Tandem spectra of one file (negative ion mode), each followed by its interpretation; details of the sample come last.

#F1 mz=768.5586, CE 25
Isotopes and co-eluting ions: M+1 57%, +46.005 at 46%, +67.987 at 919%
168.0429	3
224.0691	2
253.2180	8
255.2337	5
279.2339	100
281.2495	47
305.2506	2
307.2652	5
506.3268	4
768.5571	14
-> Likely formula C43H80NO8P ([M-H]-, ion C43H79NO8P-). Likely class: Glycerophospholipids. Elutes at 579 s.
Assigned peaks: 253.2180: C16H29O2-; 255.2337: C16H31O2-; 279.2339: C18H31O2-; 281.2495: C18H33O2-; 307.2652: C20H35O2-; 768.5571: C43H79NO8P- precursor
Possible structures for C43H80NO8P [M-H]- (probability): PE-NMe2(18:2(9Z,12Z)/18:1(9Z)), CCCCCC=CCC=CCCCCCCCC(=O)OCC(COP(=O)(O)OCCN(C)C)OC(=O)CCCCCCCC=CCCCCCCCC: 0.14; PE-NMe2(18:1(9Z)/18:2(9Z,12Z)), CCCCCC=CCC=CCCCCCCCC(=O)OC(COC(=O)CCCCCCCC=CCCCCCCCC)COP(=O)(O)OCCN(C)C: 0.03; not listed: 0.83

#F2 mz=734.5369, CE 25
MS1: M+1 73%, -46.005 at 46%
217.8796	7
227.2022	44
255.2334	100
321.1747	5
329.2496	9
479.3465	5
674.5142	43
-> Formula only (level 4): ion C39H77NO9P-; adduct uncertain. Elutes at 579 s.
Assigned peaks: 227.2022: C14H27O2-; 255.2334: C16H31O2-; 329.2496: C22H33O2-; 674.5142: C37H73NO7P- (C2H4O2 lost)

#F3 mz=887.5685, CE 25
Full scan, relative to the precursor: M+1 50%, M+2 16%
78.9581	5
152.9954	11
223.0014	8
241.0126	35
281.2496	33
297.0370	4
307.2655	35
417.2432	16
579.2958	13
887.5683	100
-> Fragments are those of a phosphatidylinositol. Mass fits PI 18:1_20:2, C47H85O13P, as [M-H]-. Elutes at 579 s.
Assigned peaks: 152.9954: C3H6O5P-; 223.0014: C6H8O7P-; 241.0126: C6H10O8P-; 281.2496: C18H33O2-; 307.2655: C20H35O2-; 417.2432: C21H38O6P-; 579.2958: C27H48O11P-; 887.5683: C47H84O13P- precursor

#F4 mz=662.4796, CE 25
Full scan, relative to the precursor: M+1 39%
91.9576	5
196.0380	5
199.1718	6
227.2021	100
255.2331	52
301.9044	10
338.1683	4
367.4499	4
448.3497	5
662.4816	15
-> PE 14:0_16:0, C35H70NO8P, [M-H]-; phosphatidylethanolamine by its class-specific fragments. The spectrum gives chain length, not branching or attachment site. Elutes at 580 s.
Assigned peaks: 196.0380: C5H11NO5P-; 199.1718: C12H23O2-; 227.2021: C14H27O2-; 255.2331: C16H31O2-; 662.4816: C35H69NO8P- precursor

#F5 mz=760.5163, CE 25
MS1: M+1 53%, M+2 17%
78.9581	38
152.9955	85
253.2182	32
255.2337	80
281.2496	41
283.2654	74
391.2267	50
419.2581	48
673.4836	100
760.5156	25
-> Lipid: PS 34:1 (C40H76NO10P, [M-H]-). Sum composition; the individual chains are not resolved. Elutes at 581 s.
Assigned peaks: 152.9955: C3H6O5P-; 253.2182: C16H29O2-; 255.2337: C16H31O2-; 281.2496: C18H33O2-; 283.2654: C18H35O2-; 391.2267: C19H36O6P-; 419.2581: C21H40O6P-; 673.4836: C37H70O8P- (C3H5NO2 lost); 760.5156: C40H75NO10P- precursor

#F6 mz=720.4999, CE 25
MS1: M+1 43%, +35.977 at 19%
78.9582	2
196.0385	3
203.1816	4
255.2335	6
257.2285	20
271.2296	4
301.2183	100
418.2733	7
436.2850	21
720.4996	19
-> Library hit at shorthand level: PE O-36:6 | C41H72NO7P | [M-H]-. Belongs to ether phosphatidylethanolamine. Elutes at 581 s.
Assigned peaks: 257.2285: C19H29-; 301.2183: C20H29O2-; 418.2733: C21H41NO5P-; 436.2850: C21H43NO6P-; 720.4996: C41H71NO7P- precursor

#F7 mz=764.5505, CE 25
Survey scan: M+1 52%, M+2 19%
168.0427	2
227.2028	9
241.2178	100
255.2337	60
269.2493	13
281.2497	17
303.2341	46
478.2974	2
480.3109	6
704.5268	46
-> [M+HCOO]- of PC 15:0_16:0, C39H78NO8P (rule-based lipid annotation). Elutes at 581 s.
Assigned peaks: 227.2028: C14H27O2-; 241.2178: C15H29O2-; 255.2337: C16H31O2-; 269.2493: C17H33O2-; 281.2497: C18H33O2-; 303.2341: C20H31O2-; 480.3109: C23H47NO7P-; 704.5268: C38H75NO8P- (C2H4O2 lost)

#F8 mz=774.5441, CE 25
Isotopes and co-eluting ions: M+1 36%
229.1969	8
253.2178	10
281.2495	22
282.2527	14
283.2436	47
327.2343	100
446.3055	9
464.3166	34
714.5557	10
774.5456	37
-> Ion formula C45H77NO7P-; adduct and structure open. Likely class: Glycerophospholipids. Elutes at 581 s.
Assigned peaks: 229.1969: C17H25-; 253.2178: C16H29O2-; 281.2495: C18H33O2-; 283.2436: C21H31-; 327.2343: C22H31O2-; 446.3055: C23H45NO5P-; 464.3166: C23H47NO6P-; 774.5456: C45H77NO7P- precursor

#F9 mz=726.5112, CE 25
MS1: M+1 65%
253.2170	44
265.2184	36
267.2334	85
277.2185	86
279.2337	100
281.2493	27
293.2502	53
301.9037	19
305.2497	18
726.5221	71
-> Likely formula C40H74NO8P ([M-H]-, ion C40H73NO8P-). Likely class: Glycerophospholipids. Elutes at 582 s.
Assigned peaks: 265.2184: C17H29O2-; 267.2334: C17H31O2-; 277.2185: C18H29O2-; 279.2337: C18H31O2-; 281.2493: C18H33O2-; 293.2502: C19H33O2-; 305.2497: C20H33O2-

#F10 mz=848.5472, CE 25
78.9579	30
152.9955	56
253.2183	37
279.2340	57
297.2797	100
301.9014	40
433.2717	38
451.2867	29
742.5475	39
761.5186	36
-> PS 41:6, C47H80NO10P, [M-H]-; phosphatidylserine by its class-specific fragments. Sum composition; the individual chains are not resolved. Elutes at 582 s.
Assigned peaks: 152.9955: C3H6O5P-; 253.2183: C16H29O2-; 279.2340: C18H31O2-; 451.2867: C29H39O4-

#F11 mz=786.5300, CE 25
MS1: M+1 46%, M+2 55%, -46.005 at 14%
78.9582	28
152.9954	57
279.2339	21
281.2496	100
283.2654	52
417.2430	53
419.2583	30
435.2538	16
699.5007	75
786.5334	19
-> Fragments are those of a phosphatidylserine. Mass fits PS 18:1_18:1, C42H78NO10P, as [M-H]-. Elutes at 582 s.
Assigned peaks: 152.9954: C3H6O5P-; 279.2339: C18H31O2-; 281.2496: C18H33O2-; 283.2654: C18H35O2-; 417.2430: C21H38O6P-; 419.2583: C21H40O6P-; 435.2538: C21H40O7P-; 699.5007: C39H72O8P- (C3H5NO2 lost); 786.5334: C42H77NO10P- precursor

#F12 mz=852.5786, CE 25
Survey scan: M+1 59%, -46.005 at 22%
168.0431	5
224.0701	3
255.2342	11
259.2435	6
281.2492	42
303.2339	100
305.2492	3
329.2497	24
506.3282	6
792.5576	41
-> Fragments are those of a phosphatidylcholine. Mass fits PC 18:1_20:4, C46H82NO8P, as [M+HCOO]-. Chain lengths come from the fragments; sn-positions and double-bond positions are open. Elutes at 583 s.
Assigned peaks: 168.0431: C4H11NO4P-; 255.2342: C16H31O2-; 259.2435: C19H31-; 281.2492: C18H33O2-; 303.2339: C20H31O2-; 329.2497: C22H33O2-; 506.3282: C25H49NO7P-; 792.5576: C45H79NO8P- (C2H4O2 lost)

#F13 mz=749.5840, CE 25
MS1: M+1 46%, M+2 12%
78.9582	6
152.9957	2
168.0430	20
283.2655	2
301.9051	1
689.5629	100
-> [M+HCOO]- of SM 34:0;O2, C39H81N2O6P (rule-based lipid annotation). Elutes at 584 s.
Assigned peaks: 168.0430: C4H11NO4P-; 689.5629: C38H78N2O6P- (C2H4O2 lost)

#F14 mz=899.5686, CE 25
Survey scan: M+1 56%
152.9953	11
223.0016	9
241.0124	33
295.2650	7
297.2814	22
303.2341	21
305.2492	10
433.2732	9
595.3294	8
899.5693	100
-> PI 39:4, C48H85O13P, [M-H]-; phosphatidylinositol by its class-specific fragments. Elutes at 584 s.
Assigned peaks: 152.9953: C3H6O5P-; 223.0016: C6H8O7P-; 241.0124: C6H10O8P-; 295.2650: C19H35O2-; 297.2814: C19H37O2-; 303.2341: C20H31O2-; 305.2492: C20H33O2-; 433.2732: C22H42O6P-; 899.5693: C48H84O13P- precursor

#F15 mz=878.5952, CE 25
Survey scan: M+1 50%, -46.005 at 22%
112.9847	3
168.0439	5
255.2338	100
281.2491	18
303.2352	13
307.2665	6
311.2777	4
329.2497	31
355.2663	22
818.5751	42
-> phosphatidylcholine; PC 40:6; C48H84NO8P; [M+HCOO]-. Sum composition; the individual chains are not resolved. Elutes at 585 s.
Assigned peaks: 168.0439: C4H11NO4P-; 255.2338: C16H31O2-; 281.2491: C18H33O2-; 329.2497: C22H33O2-; 355.2663: C24H35O2-; 818.5751: C47H81NO8P- (C2H4O2 lost)

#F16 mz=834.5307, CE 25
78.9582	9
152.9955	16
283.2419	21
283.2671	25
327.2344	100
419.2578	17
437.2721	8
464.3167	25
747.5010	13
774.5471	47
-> Ion formula C46H77NO10P-; adduct and structure open. Likely class: Glycerophospholipids. Elutes at 586 s.
Assigned peaks: 152.9955: C3H6O5P-; 327.2344: C22H31O2-; 419.2578: C21H40O6P-; 437.2721: C28H37O4-; 464.3167: C23H47NO6P-; 747.5010: C43H72O8P- (C3H5NO2 lost)

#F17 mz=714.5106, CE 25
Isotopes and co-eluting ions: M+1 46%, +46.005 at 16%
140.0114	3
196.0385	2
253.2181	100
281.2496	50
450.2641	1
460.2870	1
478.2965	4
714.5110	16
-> phosphatidylethanolamine; PE 16:1_18:1; C39H74NO8P; [M-H]-. Elutes at 586 s.
Assigned peaks: 253.2181: C16H29O2-; 281.2496: C18H33O2-; 714.5110: C39H73NO8P- precursor

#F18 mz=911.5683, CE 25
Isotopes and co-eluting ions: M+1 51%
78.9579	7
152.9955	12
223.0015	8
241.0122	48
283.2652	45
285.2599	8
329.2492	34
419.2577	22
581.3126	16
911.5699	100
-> Fragments are those of a phosphatidylinositol. Mass fits PI 18:0_22:5, C49H85O13P, as [M-H]-. Chain lengths come from the fragments; sn-positions and double-bond positions are open. Elutes at 586 s.
Assigned peaks: 152.9955: C3H6O5P-; 223.0015: C6H8O7P-; 241.0122: C6H10O8P-; 283.2652: C18H35O2-; 285.2599: C21H33-; 329.2492: C22H33O2-; 419.2577: C21H40O6P-; 581.3126: C27H50O11P-; 911.5699: C49H84O13P- precursor

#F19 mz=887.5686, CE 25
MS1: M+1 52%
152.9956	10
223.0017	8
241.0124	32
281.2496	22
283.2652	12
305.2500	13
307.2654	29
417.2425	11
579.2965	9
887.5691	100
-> Level 3: PI 38:3 | C47H85O13P | [M-H]-. Elutes at 587 s.
Assigned peaks: 152.9956: C3H6O5P-; 223.0017: C6H8O7P-; 241.0124: C6H10O8P-; 281.2496: C18H33O2-; 283.2652: C18H35O2-; 305.2500: C20H33O2-; 307.2654: C20H35O2-; 417.2425: C21H38O6P-; 579.2965: C27H48O11P-; 887.5691: C47H84O13P- precursor

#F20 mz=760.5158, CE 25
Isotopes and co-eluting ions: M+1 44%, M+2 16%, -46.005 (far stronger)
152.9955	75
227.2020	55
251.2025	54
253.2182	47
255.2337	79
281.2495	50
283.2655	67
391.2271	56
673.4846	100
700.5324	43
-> PS 34:1, C40H76NO10P, [M-H]-; phosphatidylserine by its class-specific fragments. Elutes at 588 s.
Assigned peaks: 152.9955: C3H6O5P-; 227.2020: C14H27O2-; 251.2025: C16H27O2-; 253.2182: C16H29O2-; 255.2337: C16H31O2-; 281.2495: C18H33O2-; 283.2655: C18H35O2-; 391.2271: C19H36O6P-; 673.4846: C37H70O8P- (C3H5NO2 lost)

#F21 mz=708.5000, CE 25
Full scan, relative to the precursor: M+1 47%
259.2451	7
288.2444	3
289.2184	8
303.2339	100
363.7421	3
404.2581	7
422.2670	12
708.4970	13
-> Likely formula C40H72NO7P ([M-H]-, ion C40H71NO7P-). Likely class: Glycerophospholipids. Elutes at 588 s.
Assigned peaks: 289.2184: C19H29O2-; 303.2339: C20H31O2-; 404.2581: C20H39NO5P-; 708.4970: C40H71NO7P- precursor

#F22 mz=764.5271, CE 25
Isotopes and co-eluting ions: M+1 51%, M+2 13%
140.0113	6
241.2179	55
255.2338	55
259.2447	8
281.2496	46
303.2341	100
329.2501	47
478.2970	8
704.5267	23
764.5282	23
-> Fragments are those of a phosphatidylethanolamine. Mass fits PE 38:5, C43H76NO8P, as [M-H]-. Elutes at 588 s.
Assigned peaks: 140.0113: C2H7NO4P-; 241.2179: C15H29O2-; 255.2338: C16H31O2-; 259.2447: C19H31-; 281.2496: C18H33O2-; 303.2341: C20H31O2-; 329.2501: C22H33O2-; 764.5282: C43H75NO8P- precursor

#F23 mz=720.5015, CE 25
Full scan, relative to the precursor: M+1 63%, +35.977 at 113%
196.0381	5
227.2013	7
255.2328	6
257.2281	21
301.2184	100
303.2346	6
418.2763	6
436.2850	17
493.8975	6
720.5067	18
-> PE O-36:6, C41H72NO7P, [M-H]- (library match). Sum composition; the individual chains are not resolved. Compound class: ether phosphatidylethanolamine. Elutes at 589 s.
Assigned peaks: 257.2281: C19H29-; 301.2184: C20H29O2-; 303.2346: C20H31O2-; 436.2850: C21H43NO6P-; 720.5067: C41H71NO7P- precursor

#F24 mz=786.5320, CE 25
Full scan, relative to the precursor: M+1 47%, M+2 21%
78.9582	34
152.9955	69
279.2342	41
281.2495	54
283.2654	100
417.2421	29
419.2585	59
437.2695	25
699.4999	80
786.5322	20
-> Lipid: PS 36:2 (C42H78NO10P, [M-H]-). Elutes at 589 s.
Assigned peaks: 152.9955: C3H6O5P-; 279.2342: C18H31O2-; 281.2495: C18H33O2-; 283.2654: C18H35O2-; 417.2421: C21H38O6P-; 419.2585: C21H40O6P-; 437.2695: C21H42O7P-; 699.4999: C39H72O8P- (C3H5NO2 lost); 786.5322: C42H77NO10P- precursor

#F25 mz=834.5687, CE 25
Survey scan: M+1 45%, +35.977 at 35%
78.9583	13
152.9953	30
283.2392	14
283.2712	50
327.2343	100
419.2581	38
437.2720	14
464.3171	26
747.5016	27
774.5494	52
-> Ion formula C47H81NO9P-; adduct and structure open. Likely class: Glycerophospholipids. Elutes at 589 s.
Assigned peaks: 78.9583: O3P-; 152.9953: C3H6O5P-; 327.2343: C22H31O2-; 419.2581: C21H40O6P-; 437.2720: C28H37O4-; 747.5016: C46H70NO5P-•

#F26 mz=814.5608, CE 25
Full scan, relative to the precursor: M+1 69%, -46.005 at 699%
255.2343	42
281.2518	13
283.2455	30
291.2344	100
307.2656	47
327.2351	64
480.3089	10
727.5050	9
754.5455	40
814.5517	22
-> [M+HCOO]- of PC 16:0_19:3, C43H80NO8P (rule-based lipid annotation). Elutes at 590 s.
Assigned peaks: 255.2343: C16H31O2-; 291.2344: C19H31O2-; 307.2656: C20H35O2-

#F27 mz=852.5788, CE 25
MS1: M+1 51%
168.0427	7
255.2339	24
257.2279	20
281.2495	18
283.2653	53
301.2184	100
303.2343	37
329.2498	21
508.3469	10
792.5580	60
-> [M+HCOO]- of PC 38:5, C46H82NO8P (rule-based lipid annotation). Elutes at 590 s.
Assigned peaks: 168.0427: C4H11NO4P-; 255.2339: C16H31O2-; 257.2279: C19H29-; 281.2495: C18H33O2-; 283.2653: C18H35O2-; 301.2184: C20H29O2-; 303.2343: C20H31O2-; 329.2498: C22H33O2-; 792.5580: C45H79NO8P- (C2H4O2 lost)

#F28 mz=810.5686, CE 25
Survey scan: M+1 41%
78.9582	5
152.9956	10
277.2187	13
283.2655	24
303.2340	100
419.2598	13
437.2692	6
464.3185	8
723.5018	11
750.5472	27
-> Likely formula C44H80NO7P ([M+HCOO]-, ion C45H81NO9P-). Likely class: Glycerophospholipids. Elutes at 590 s.
Assigned peaks: 152.9956: C3H6O5P-; 277.2187: C18H29O2-; 283.2655: C18H35O2-; 303.2340: C20H31O2-; 419.2598: C28H35O3-; 437.2692: C21H42O7P-; 723.5018: C44H70NO5P-•; 750.5472: C43H77NO7P- (C2H4O2 lost)

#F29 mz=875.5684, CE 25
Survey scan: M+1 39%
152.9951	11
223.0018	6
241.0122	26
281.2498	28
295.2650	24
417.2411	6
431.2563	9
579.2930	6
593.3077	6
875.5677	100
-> Lipid: PI 18:1_19:1 (C46H85O13P, [M-H]-). Elutes at 590 s.
Assigned peaks: 223.0018: C6H8O7P-; 241.0122: C6H10O8P-; 281.2498: C18H33O2-; 295.2650: C19H35O2-; 875.5677: C46H84O13P- precursor

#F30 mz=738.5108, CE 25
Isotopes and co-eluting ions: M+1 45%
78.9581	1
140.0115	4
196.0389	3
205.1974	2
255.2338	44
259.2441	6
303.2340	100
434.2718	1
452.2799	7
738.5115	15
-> Level 3: PE 16:0_20:4 | C41H74NO8P | [M-H]-. Elutes at 591 s.
Assigned peaks: 140.0115: C2H7NO4P-; 255.2338: C16H31O2-; 259.2441: C19H31-; 303.2340: C20H31O2-; 452.2799: C21H43NO7P-; 738.5115: C41H73NO8P- precursor

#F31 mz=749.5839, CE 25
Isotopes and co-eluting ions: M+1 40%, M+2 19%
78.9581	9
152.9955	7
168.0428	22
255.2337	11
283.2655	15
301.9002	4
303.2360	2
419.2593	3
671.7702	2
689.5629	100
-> Lipid: SM 34:0;O2 (C39H81N2O6P, [M+HCOO]-). Elutes at 591 s.
Assigned peaks: 168.0428: C4H11NO4P-; 255.2337: C16H31O2-; 283.2655: C18H35O2-; 689.5629: C38H78N2O6P- (C2H4O2 lost)

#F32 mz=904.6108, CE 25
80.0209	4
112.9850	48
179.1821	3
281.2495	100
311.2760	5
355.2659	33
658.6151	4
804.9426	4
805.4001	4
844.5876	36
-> Likely formula C50H86NO8P ([M+HCOO]-, ion C51H87NO10P-). Likely class: Glycerophospholipids. Elutes at 592 s.
Assigned peaks: 281.2495: C18H33O2-; 311.2760: C23H35-; 355.2659: C24H35O2-; 658.6151: C43H80NO3-; 844.5876: C49H83NO8P- (C2H4O2 lost)

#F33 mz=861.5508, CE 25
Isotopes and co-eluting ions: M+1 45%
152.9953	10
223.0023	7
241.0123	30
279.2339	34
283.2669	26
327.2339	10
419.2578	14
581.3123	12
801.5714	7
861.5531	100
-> Likely formula C45H83O13P ([M-H]-, ion C45H82O13P-). Likely class: Glycerophospholipids. Elutes at 592 s.
Assigned peaks: 152.9953: C3H6O5P-; 223.0023: C6H8O7P-; 241.0123: C6H10O8P-; 279.2339: C18H31O2-; 327.2339: C22H31O2-; 419.2578: C21H40O6P-; 581.3123: C27H50O11P-; 861.5531: C45H82O13P- precursor

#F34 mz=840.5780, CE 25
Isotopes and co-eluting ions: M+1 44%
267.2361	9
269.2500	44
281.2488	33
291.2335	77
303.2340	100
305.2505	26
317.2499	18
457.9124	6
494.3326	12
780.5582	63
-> Fragments are those of a phosphatidylcholine. Mass fits PC 37:4, C45H82NO8P, as [M+HCOO]-. Elutes at 594 s.
Assigned peaks: 269.2500: C17H33O2-; 281.2488: C18H33O2-; 291.2335: C19H31O2-; 303.2340: C20H31O2-; 305.2505: C20H33O2-; 317.2499: C21H33O2-; 780.5582: C44H79NO8P- (C2H4O2 lost)

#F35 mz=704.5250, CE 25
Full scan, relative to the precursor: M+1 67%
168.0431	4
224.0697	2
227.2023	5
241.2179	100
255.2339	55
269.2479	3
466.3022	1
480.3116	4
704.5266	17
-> Likely formula C38H76NO8P ([M-H]-, ion C38H75NO8P-). Likely class: Glycerophospholipids. Elutes at 594 s.
Assigned peaks: 227.2023: C14H27O2-; 241.2179: C15H29O2-; 255.2339: C16H31O2-; 704.5266: C38H75NO8P- precursor
Possible structures for C38H76NO8P [M-H]- (probability): PE-NMe2(16:0/15:0), CCCCCCCCCCCCCCCC(=O)OCC(COP(=O)(O)OCCN(C)C)OC(=O)CCCCCCCCCCCCCC: 0.13; not listed: 0.87

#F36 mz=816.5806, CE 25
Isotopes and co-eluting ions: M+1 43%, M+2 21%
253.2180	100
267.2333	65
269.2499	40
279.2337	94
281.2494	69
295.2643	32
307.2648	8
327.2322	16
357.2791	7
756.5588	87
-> Level 3: PC 35:2 | C43H82NO8P | [M+HCOO]-. Elutes at 594 s.
Assigned peaks: 253.2180: C16H29O2-; 267.2333: C17H31O2-; 269.2499: C17H33O2-; 279.2337: C18H31O2-; 281.2494: C18H33O2-; 295.2643: C19H35O2-; 307.2648: C20H35O2-; 327.2322: C15H36O5P-; 756.5588: C42H79NO8P- (C2H4O2 lost)

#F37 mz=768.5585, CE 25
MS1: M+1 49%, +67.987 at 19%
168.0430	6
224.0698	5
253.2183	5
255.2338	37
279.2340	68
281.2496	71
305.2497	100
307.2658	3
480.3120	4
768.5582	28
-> Lipid PE 38:3 (C43H80NO8P, [M-H]-); chains and positions are not fixed. Elutes at 595 s.
Assigned peaks: 168.0430: C4H11NO4P-; 224.0698: C7H15NO5P-; 253.2183: C16H29O2-; 255.2338: C16H31O2-; 279.2340: C18H31O2-; 281.2496: C18H33O2-; 305.2497: C20H33O2-; 480.3120: C23H47NO7P-; 768.5582: C43H79NO8P- precursor

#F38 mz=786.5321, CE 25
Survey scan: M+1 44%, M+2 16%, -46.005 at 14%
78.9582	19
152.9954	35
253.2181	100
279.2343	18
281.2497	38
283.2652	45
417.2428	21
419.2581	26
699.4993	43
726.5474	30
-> phosphatidylserine; PS 36:2; C42H78NO10P; [M-H]-. Sum composition; the individual chains are not resolved. Elutes at 596 s.
Assigned peaks: 152.9954: C3H6O5P-; 253.2181: C16H29O2-; 279.2343: C18H31O2-; 281.2497: C18H33O2-; 283.2652: C18H35O2-; 417.2428: C21H38O6P-; 419.2581: C21H40O6P-; 699.4993: C39H72O8P- (C3H5NO2 lost)

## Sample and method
Species: Homo sapiens
Mass spectrometer: ABI Sciex 6600 TripleTOF
This injection: genotype: wild type; material: Cultured cells; strain: PLC/PRF/5 (PLC) hepatocellular carcinoma cell line; chromatography: HILIC; ACQUITY UPLC BEH Amide (100 x 2.1mm,1.7um)
Title: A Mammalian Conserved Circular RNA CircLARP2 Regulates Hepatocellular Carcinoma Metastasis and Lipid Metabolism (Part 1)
